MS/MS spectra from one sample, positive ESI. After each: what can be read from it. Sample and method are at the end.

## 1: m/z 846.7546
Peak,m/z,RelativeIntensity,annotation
1,601.5168,399,
2,550.4916,394,
3,549.4901,999,C35H65O4+
4,548.4766,313,
5,547.4730,943,C35H63O4+
6,123.1172,306,C9H15+
7,121.1012,287,C9H13+
8,109.1017,606,C8H13+
9,97.1012,362,C7H13+
10,95.0857,960,C7H11+
11,87.0442,310,C4H7O2+
12,83.0859,502,C6H11+
13,81.0702,971,C6H9+
14,71.0860,357,C5H11+
15,69.0703,566,C5H9+
16,67.0546,775,C5H7+
17,59.0498,376,C3H7O+
18,57.0705,433,C4H9+
Call: triacylglycerol; TG 50:3; C53H96O6; [M+NH4]+. It comes off at 412 s.

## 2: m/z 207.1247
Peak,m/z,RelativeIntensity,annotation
1,207.1250,263,precursor
2,190.0978,74,C10H12N3O+ (loss of NH3)
3,167.0814,42,
4,166.1171,77,
5,166.0978,289,C8H12N3O+ (loss of C2H3N)
6,165.1139,999,C8H13N4+ (loss of C2H2O)
7,150.0665,52,C7H8N3O+ (loss of C3H7N)
8,149.0712,102,C8H9N2O+ (loss of C2H6N2)
9,148.0870,189,C8H10N3+ (loss of C2H5NO)
10,125.0709,41,C6H9N2O+ (loss of C4H6N2)
11,124.0872,267,C6H10N3+ (loss of C4H5NO)
12,115.9643,104,
13,84.0447,31,
14,83.0607,141,C4H7N2+
15,81.0427,33,
Call: Composition C10H15N4O+; not identified further. It comes off at 390 s.

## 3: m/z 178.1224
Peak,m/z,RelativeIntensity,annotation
1,178.1225,999,precursor
2,162.1026,17,
3,161.1072,20,
4,138.1026,12,
5,138.0911,14,
6,137.1073,28,
7,137.0821,14,
8,137.0708,18,
9,136.0872,53,
10,135.0915,12,
11,120.0526,37,
12,119.0494,410,C8H7O+ (loss of C3H9N)
13,97.0762,16,
14,95.0603,14,
15,91.0544,90,C7H7+ (loss of C4H9NO)
16,59.0735,20,
17,58.0657,191,C3H8N+
Call: Composition C11H16NO+; not identified further. It comes off at 420 s.
Possible structures for C11H16NO [M]+ (probability): (2-formylphenyl)methyl-trimethylazanium, C[N+](C)(C)Cc1ccccc1C=O, p=8% | (3-formylphenyl)methyl-trimethylazanium, C[N+](C)(C)Cc1cccc(C=O)c1, p=5% | other, p=87%

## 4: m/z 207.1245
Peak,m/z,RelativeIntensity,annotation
1,207.1246,223,precursor
2,184.0020,32,
3,166.1170,86,
4,166.0978,216,C8H12N3O+ (loss of C2H3N)
5,165.1138,999,C8H13N4+ (loss of C2H2O)
6,165.0775,38,
7,149.0714,123,C8H9N2O+ (loss of C2H6N2)
8,148.0871,144,C8H10N3+ (loss of C2H5NO)
9,133.9747,59,
10,124.0872,189,C6H10N3+ (loss of C4H5NO)
11,115.9643,184,
12,83.0606,147,C4H7N2+
Call: Composition C10H15N4O+; not identified further. It comes off at 359 s.

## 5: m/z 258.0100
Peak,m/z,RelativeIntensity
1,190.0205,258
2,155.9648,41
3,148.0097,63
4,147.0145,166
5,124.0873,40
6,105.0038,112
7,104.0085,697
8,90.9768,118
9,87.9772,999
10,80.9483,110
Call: Not annotated. It comes off at 399 s.

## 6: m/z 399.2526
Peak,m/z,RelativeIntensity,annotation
1,384.0201,72,
2,354.0573,81,
3,300.1678,76,
4,299.1618,390,C12H28O6P+ from *OP(=O)(OCCOCCCC)OCCOCCCC
5,200.0754,92,
6,199.0735,999,C6H16O5P+
7,166.0470,71,
8,143.0108,128,C2H8O5P+
9,101.0964,391,C6H13O+ from *CCOCCCC
10,98.9844,168,H4O4P+
11,89.8882,68,
12,89.0598,112,C4H9O2+
13,83.0857,274,C6H11+
14,73.0288,284,C3H5O2+
15,57.0705,733,C4H9+ from *CCCC
16,55.0548,342,C4H7+
Call: C18H39O7P, seen as [M+H]+; assigned to Tri(butoxyethyl)phosphate, CCCCOCCOP(=O)(OCCOCCCC)OCCOCCCC. Class: Organic phosphoric acids and derivatives. It comes off at 370 s.
Possible structures for C18H39O7P [M+H]+ (probability): Tri(butoxyethyl)phosphate, CCCCOCCOP(=O)(OCCOCCCC)OCCOCCCC, p=95% | other, p=5%

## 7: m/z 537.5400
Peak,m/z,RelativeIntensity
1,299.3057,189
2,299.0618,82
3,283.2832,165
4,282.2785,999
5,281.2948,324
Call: No confident match or formula. It comes off at 385 s.

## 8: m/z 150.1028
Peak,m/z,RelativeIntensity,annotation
1,150.1027,999,precursor
2,134.0712,88,C7H8N3+ (loss of CH4)
3,133.0762,165,C8H9N2+ (loss of NH3)
4,123.0918,50,C7H11N2+ (loss of HCN)
5,111.0873,17,
6,110.0842,212,
7,110.0713,33,C5H8N3+ (loss of C3H4)
8,110.0602,59,
9,109.0763,314,C6H9N2+ (loss of C2H3N)
10,108.0808,21,C7H10N+ (loss of CH2N2)
11,108.0559,25,C5H6N3+ (loss of C3H6)
12,107.9665,18,
13,105.0338,64,
14,91.0544,65,C7H7+ (loss of CH5N3)
15,89.0600,22,
16,83.0607,60,C4H7N2+ (loss of C4H5N)
17,69.0452,37,C3H5N2+ (loss of C5H7N)
18,68.0499,70,C4H6N+ (loss of C4H6N2)
Call: Composition C8H12N3+; not identified further. It comes off at 408 s.

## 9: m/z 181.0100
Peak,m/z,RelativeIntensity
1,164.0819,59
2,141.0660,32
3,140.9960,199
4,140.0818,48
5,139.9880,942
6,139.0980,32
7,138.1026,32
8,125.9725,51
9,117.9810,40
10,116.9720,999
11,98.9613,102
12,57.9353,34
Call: No confident match or formula. It comes off at 379 s.

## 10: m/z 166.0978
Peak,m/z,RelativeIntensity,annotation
1,166.0978,861,precursor
2,150.0665,57,C7H8N3O+ (loss of CH4)
3,149.0713,209,C8H9N2O+ (loss of NH3)
4,148.0870,65,C8H10N3+ (loss of H2O)
5,126.0663,163,C5H8N3O+ (loss of C3H4)
6,125.9725,95,
7,125.0907,78,
8,125.0824,226,
9,125.0712,152,C6H9N2O+ (loss of C2H3N)
10,124.0871,999,C6H10N3+ (loss of C2H2O)
11,124.0512,36,
12,123.0920,33,
13,116.9723,42,
14,102.9565,48,
15,85.0399,244,C3H5N2O+ (loss of C5H7N)
16,84.9459,42,
17,84.0447,235,C4H6NO+ (loss of C4H6N2)
18,83.0607,60,C4H7N2+ (loss of C4H5NO)
Call: Composition C8H12N3O+; not identified further. It comes off at 366 s.

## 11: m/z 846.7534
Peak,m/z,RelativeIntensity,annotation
1,601.5177,290,C39H69O4+
2,550.4890,248,
3,549.4878,728,C35H65O4+
4,547.4720,575,C35H63O4+
5,123.1166,327,C9H15+
6,121.1012,265,C9H13+
7,109.1014,533,C8H13+
8,97.1012,268,C7H13+
9,95.0857,999,C7H11+
10,87.0442,265,C4H7O2+
11,85.1013,257,C6H13+
12,83.0859,412,C6H11+
13,81.0701,797,C6H9+
14,71.0858,392,C5H11+
15,69.0703,412,C5H9+
16,67.0547,441,C5H7+
17,59.0497,340,C3H7O+
18,57.0704,512,C4H9+
Call: [M+NH4]+ of TG 50:3, C53H96O6 (rule-based lipid annotation). It comes off at 379 s.

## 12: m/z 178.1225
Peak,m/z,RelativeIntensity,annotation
1,178.1226,999,precursor
2,137.1072,21,
3,137.0824,14,
4,137.0712,17,
5,136.0870,55,
6,126.0663,21,
7,120.0525,37,
8,119.0493,430,C8H7O+ (loss of C3H9N)
9,91.0543,97,C7H7+ (loss of C4H9NO)
10,73.0287,15,
11,58.0657,199,C3H8N+
Call: Composition C11H16NO+; not identified further. It comes off at 389 s.
Possible structures for C11H16NO [M]+ (probability): (2-formylphenyl)methyl-trimethylazanium, C[N+](C)(C)Cc1ccccc1C=O, p=8% | (3-formylphenyl)methyl-trimethylazanium, C[N+](C)(C)Cc1cccc(C=O)c1, p=5% | other, p=87%

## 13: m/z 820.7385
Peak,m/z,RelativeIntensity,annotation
1,576.5074,176,
2,575.5062,509,C37H67O4+
3,547.4714,503,C35H63O4+
4,524.4752,313,
5,523.4729,999,C33H63O4+
6,521.4578,278,C33H61O4+
7,123.1171,213,C9H15+
8,109.1014,532,C8H13+
9,97.1013,267,C7H13+
10,95.0857,924,C7H11+
11,85.1013,338,C6H13+
12,83.0858,389,C6H11+
13,81.0702,698,C6H9+
14,71.0859,577,C5H11+
15,69.0704,327,C5H9+
16,67.0548,378,C5H7+
17,59.0497,236,C3H7O+
18,57.0705,553,C4H9+
Call: triacylglycerol; TG 48:2; C51H94O6; [M+NH4]+. Only the total of carbons and double bonds is known. It comes off at 375 s.

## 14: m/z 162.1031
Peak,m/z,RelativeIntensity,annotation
1,162.1028,999,precursor
2,147.0793,7,
3,146.0712,28,C8H8N3+ (loss of CH4)
4,145.0761,19,C9H9N2+ (loss of NH3)
5,140.0821,73,
6,139.0266,8,
7,136.0869,36,C7H10N3+ (loss of C2H2)
8,135.0915,39,C8H11N2+ (loss of HCN)
9,123.0793,38,C6H9N3+•
10,122.0967,8,C8H12N+ (loss of CN2)
11,122.0839,31,C7H10N2+•
12,122.0714,155,C6H8N3+ (loss of C3H4)
13,121.0763,44,C7H9N2+ (loss of C2H3N)
14,121.0162,25,
15,120.0811,10,C8H10N+ (loss of CH2N2)
16,105.0337,127,
17,94.0653,11,C6H8N+ (loss of C3H4N2)
18,90.9768,87,
Call: Likely formula C9H11N3 ([M+H]+, ion C9H12N3+). It comes off at 404 s.

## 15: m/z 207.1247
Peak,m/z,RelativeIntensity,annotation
1,207.1248,361,precursor
2,190.0978,83,C10H12N3O+ (loss of NH3)
3,167.0807,45,
4,166.1170,77,
5,166.0978,301,C8H12N3O+ (loss of C2H3N)
6,165.1139,999,C8H13N4+ (loss of C2H2O)
7,150.0664,36,
8,149.0712,64,C8H9N2O+ (loss of C2H6N2)
9,148.0871,230,C8H10N3+ (loss of C2H5NO)
10,125.0708,41,C6H9N2O+ (loss of C4H6N2)
11,124.0873,245,C6H10N3+ (loss of C4H5NO)
12,115.9643,30,
13,84.0446,33,
14,83.0607,136,C4H7N2+
15,81.0427,61,
Call: Composition C10H15N4O+; not identified further. It comes off at 433 s.

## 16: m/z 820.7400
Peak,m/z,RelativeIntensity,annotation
1,575.5030,131,C37H67O4+
2,547.4701,121,
3,523.4726,290,C33H63O4+
4,175.1322,60,
5,117.0911,164,C6H13O2+
6,115.0753,58,C6H11O2+
7,109.1014,237,C8H13+
8,95.0857,375,C7H11+
9,87.0443,168,C4H7O2+
10,85.1014,140,C6H13+
11,83.0859,132,C6H11+
12,81.0702,349,C6H9+
13,71.0859,201,C5H11+
14,69.0703,148,C5H9+
15,67.0546,189,C5H7+
16,59.0497,999,C3H7O+
17,57.0706,314,C4H9+
18,57.0341,254,C3H5O+
Call: Lipid: TG 48:2 (C51H94O6, [M+NH4]+). Sum composition; the individual chains are not resolved. It comes off at 386 s.

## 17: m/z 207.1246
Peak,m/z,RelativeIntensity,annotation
1,207.1249,317,precursor
2,190.0975,89,C10H12N3O+ (loss of NH3)
3,167.0812,39,
4,166.1171,86,
5,166.0978,320,C8H12N3O+ (loss of C2H3N)
6,165.1138,999,C8H13N4+ (loss of C2H2O)
7,150.0667,46,C7H8N3O+ (loss of C3H7N)
8,149.0712,110,C8H9N2O+ (loss of C2H6N2)
9,148.0870,218,C8H10N3+ (loss of C2H5NO)
10,125.0712,35,
11,124.0871,278,C6H10N3+ (loss of C4H5NO)
12,115.9643,48,
13,83.0607,164,C4H7N2+
14,81.0427,45,
15,58.0657,30,
Call: Composition C10H15N4O+; not identified further. It comes off at 400 s.

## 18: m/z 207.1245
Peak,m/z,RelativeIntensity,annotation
1,207.1247,359,precursor
2,190.0977,83,C10H12N3O+ (loss of NH3)
3,167.0810,49,
4,166.1171,70,
5,166.0978,333,C8H12N3O+ (loss of C2H3N)
6,166.0597,32,
7,165.1139,999,C8H13N4+ (loss of C2H2O)
8,150.0663,31,
9,149.0711,86,C8H9N2O+ (loss of C2H6N2)
10,148.0872,239,C8H10N3+ (loss of C2H5NO)
11,125.0710,45,C6H9N2O+ (loss of C4H6N2)
12,124.0872,298,C6H10N3+ (loss of C4H5NO)
13,107.0605,35,
14,84.0446,47,C4H6NO+
15,83.0607,153,C4H7N2+
16,81.0426,64,
Call: Composition C10H15N4O+; not identified further. It comes off at 422 s.

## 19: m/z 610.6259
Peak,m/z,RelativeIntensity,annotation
1,566.5753,170,
2,565.5677,385,C36H73N2O2+ (loss of C2H7N)
3,327.3369,253,C20H43N2O+
4,311.3141,171,
5,310.3094,923,
6,309.3257,388,C20H41N2+
7,300.3074,37,
8,299.3053,324,C18H39N2O+
9,283.2825,167,
10,282.3057,39,
11,282.2783,999,C18H36NO+
12,281.2953,523,C18H37N2+
Call: Composition C38H80N3O2+; not identified further. This ion alone may not settle the call. It comes off at 398 s.

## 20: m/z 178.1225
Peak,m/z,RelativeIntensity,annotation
1,178.1226,999,precursor
2,161.1078,16,
3,161.0710,11,
4,138.1029,11,
5,138.0919,12,
6,137.1070,25,
7,137.0824,12,
8,137.0712,15,
9,136.0869,56,
10,135.0919,12,
11,120.0527,36,
12,119.0494,363,C8H7O+ (loss of C3H9N)
13,91.0544,85,C7H7+ (loss of C4H9NO)
14,73.0289,12,
15,59.0735,14,
16,58.0657,176,C3H8N+
Call: Composition C11H16NO+; not identified further. It comes off at 410 s.
Possible structures for C11H16NO [M]+ (probability): (2-formylphenyl)methyl-trimethylazanium, C[N+](C)(C)Cc1ccccc1C=O, p=8% | (3-formylphenyl)methyl-trimethylazanium, C[N+](C)(C)Cc1cccc(C=O)c1, p=5% | other, p=87%

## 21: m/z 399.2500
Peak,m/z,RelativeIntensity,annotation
1,299.1622,296,C12H28O6P+ from *OP(=O)(OCCOCCCC)OCCOCCCC
2,202.0960,55,
3,199.0733,999,C6H16O5P+
4,162.9529,61,
5,143.0102,63,C2H8O5P+
6,140.0173,52,
7,133.0863,61,C6H13O3+
8,125.0008,44,C2H6O4P+
9,101.0965,243,C6H13O+ from *CCOCCCC
10,98.9845,90,H4O4P+
11,98.8775,44,
12,89.0599,103,C4H9O2+
13,83.0859,244,C6H11+
14,73.0288,112,C3H5O2+
15,57.0705,528,C4H9+ from *CCCC
16,55.0549,271,C4H7+
Call: C18H39O7P, seen as [M+H]+; assigned to Tri(butoxyethyl)phosphate, CCCCOCCOP(=O)(OCCOCCCC)OCCOCCCC. Class: Organic phosphoric acids and derivatives. It comes off at 359 s.
Possible structures for C18H39O7P [M+H]+ (probability): Tri(butoxyethyl)phosphate, CCCCOCCOP(=O)(OCCOCCCC)OCCOCCCC, p=96% | other, p=4%

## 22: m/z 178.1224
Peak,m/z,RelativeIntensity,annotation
1,178.1224,999,precursor
2,162.1032,21,
3,161.1076,27,
4,150.1026,19,
5,138.1025,23,
6,138.0912,18,C8H12NO+ (loss of C3H4)
7,137.1070,40,
8,137.0821,25,
9,137.0706,21,
10,136.0872,76,
11,120.0527,35,
12,119.0494,412,C8H7O+ (loss of C3H9N)
13,97.0763,27,
14,95.0604,20,
15,91.0544,98,C7H7+ (loss of C4H9NO)
16,73.0289,20,
17,59.0735,18,
18,58.0657,202,C3H8N+
Call: Composition C11H16NO+; not identified further. It comes off at 431 s.
Possible structures for C11H16NO [M]+ (probability): (2-formylphenyl)methyl-trimethylazanium, C[N+](C)(C)Cc1ccccc1C=O, p=8% | (3-formylphenyl)methyl-trimethylazanium, C[N+](C)(C)Cc1cccc(C=O)c1, p=5% | other, p=87%

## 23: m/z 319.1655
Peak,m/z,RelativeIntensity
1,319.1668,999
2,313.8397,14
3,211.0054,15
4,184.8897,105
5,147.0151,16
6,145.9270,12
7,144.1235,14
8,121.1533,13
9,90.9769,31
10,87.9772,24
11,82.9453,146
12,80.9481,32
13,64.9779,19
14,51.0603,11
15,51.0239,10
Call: No annotation. It comes off at 429 s.

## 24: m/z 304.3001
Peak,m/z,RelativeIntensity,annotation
1,304.3000,999,precursor
2,222.9771,28,
3,212.2381,220,C14H30N+ (loss of C7H8)
4,190.0201,24,
5,170.0304,146,
6,113.0596,130,
7,113.0522,17,
8,104.0088,27,
9,101.0711,96,
10,91.0545,384,C7H7+
11,90.9769,27,
12,87.9773,80,
13,64.9779,90,
14,59.0610,33,
15,58.0657,124,C3H8N+
Call: Benzododecinium, CCCCCCCCCCCC[N+](C)(C)Cc1ccccc1 or a close isomer (C21H38N, [M]+). Class: Benzene and substituted derivatives. It comes off at 431 s.
Possible structures for C21H38N [M]+ (probability): Benzododecinium, CCCCCCCCCCCC[N+](C)(C)Cc1ccccc1, p=95% | other, p=5%

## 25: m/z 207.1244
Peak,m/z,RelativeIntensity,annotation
1,207.1249,342,precursor
2,190.0979,99,C10H12N3O+ (loss of NH3)
3,167.0808,44,
4,166.1172,80,
5,166.0978,325,C8H12N3O+ (loss of C2H3N)
6,165.1138,999,C8H13N4+ (loss of C2H2O)
7,150.0662,52,C7H8N3O+ (loss of C3H7N)
8,149.0711,77,C8H9N2O+ (loss of C2H6N2)
9,148.0871,249,C8H10N3+ (loss of C2H5NO)
10,125.0709,42,C6H9N2O+ (loss of C4H6N2)
11,124.0871,253,C6H10N3+ (loss of C4H5NO)
12,115.9643,34,
13,84.0447,31,
14,83.0606,158,C4H7N2+
15,81.0426,55,
Call: Composition C10H15N4O+; not identified further. It comes off at 411 s.

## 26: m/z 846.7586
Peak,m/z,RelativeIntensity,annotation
1,601.5197,241,C39H69O4+
2,549.4880,728,C35H65O4+
3,547.4716,559,C35H63O4+
4,135.1169,240,C10H15+
5,123.1169,203,C9H15+
6,121.1012,358,C9H13+
7,109.1014,566,C8H13+
8,97.1014,242,C7H13+
9,95.0858,999,C7H11+
10,93.0702,228,C7H9+
11,87.0443,256,C4H7O2+
12,83.0858,314,C6H11+
13,81.0702,852,C6H9+
14,71.0860,438,C5H11+
15,69.0704,379,C5H9+
16,67.0548,480,C5H7+
17,59.0497,210,C3H7O+
18,57.0705,445,C4H9+
Call: [M+NH4]+ of TG 50:3, C53H96O6 (rule-based lipid annotation). It comes off at 422 s.

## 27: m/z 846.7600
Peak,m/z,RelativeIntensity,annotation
1,601.5184,215,C39H69O4+
2,550.4919,242,
3,549.4883,598,C35H65O4+
4,547.4734,570,C35H63O4+
5,135.1165,221,C10H15+
6,123.1169,251,C9H15+
7,109.1015,569,C8H13+
8,97.1017,395,C7H13+
9,95.0858,999,C7H11+
10,85.1014,247,C6H13+
11,83.0858,290,C6H11+
12,81.0702,861,C6H9+
13,71.0860,408,C5H11+
14,69.0703,490,C5H9+
15,67.0546,516,C5H7+
16,59.0497,296,C3H7O+
17,57.0705,388,C4H9+
18,55.0548,269,C4H7+
Call: Lipid: TG 50:3 (C53H96O6, [M+NH4]+). It comes off at 358 s.

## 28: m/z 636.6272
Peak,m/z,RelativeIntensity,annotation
1,282.2795,97,C18H36NO+
2,265.2717,200,
3,264.2687,999,C18H34N+
4,252.2697,46,C17H34N+
5,250.2536,196,C17H32N+
6,87.0443,111,C4H7O2+
7,59.0498,111,C3H7O+
Call: [M+H]+ of Cer 18:1;O2/23:0, C41H81NO3 (rule-based lipid annotation). It comes off at 363 s.

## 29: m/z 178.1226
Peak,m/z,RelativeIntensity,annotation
1,178.1227,999,precursor
2,137.1076,26,
3,136.0871,50,
4,120.0527,40,
5,119.0494,458,C8H7O+ (loss of C3H9N)
6,97.0766,17,
7,91.0544,104,C7H7+ (loss of C4H9NO)
8,59.0736,22,
9,58.0657,199,C3H8N+
Call: Composition C11H16NO+; not identified further. It comes off at 399 s.
Possible structures for C11H16NO [M]+ (probability): (2-formylphenyl)methyl-trimethylazanium, C[N+](C)(C)Cc1ccccc1C=O, p=8% | (3-formylphenyl)methyl-trimethylazanium, C[N+](C)(C)Cc1cccc(C=O)c1, p=5% | other, p=87%

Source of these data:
MS platform: Q Exactive
This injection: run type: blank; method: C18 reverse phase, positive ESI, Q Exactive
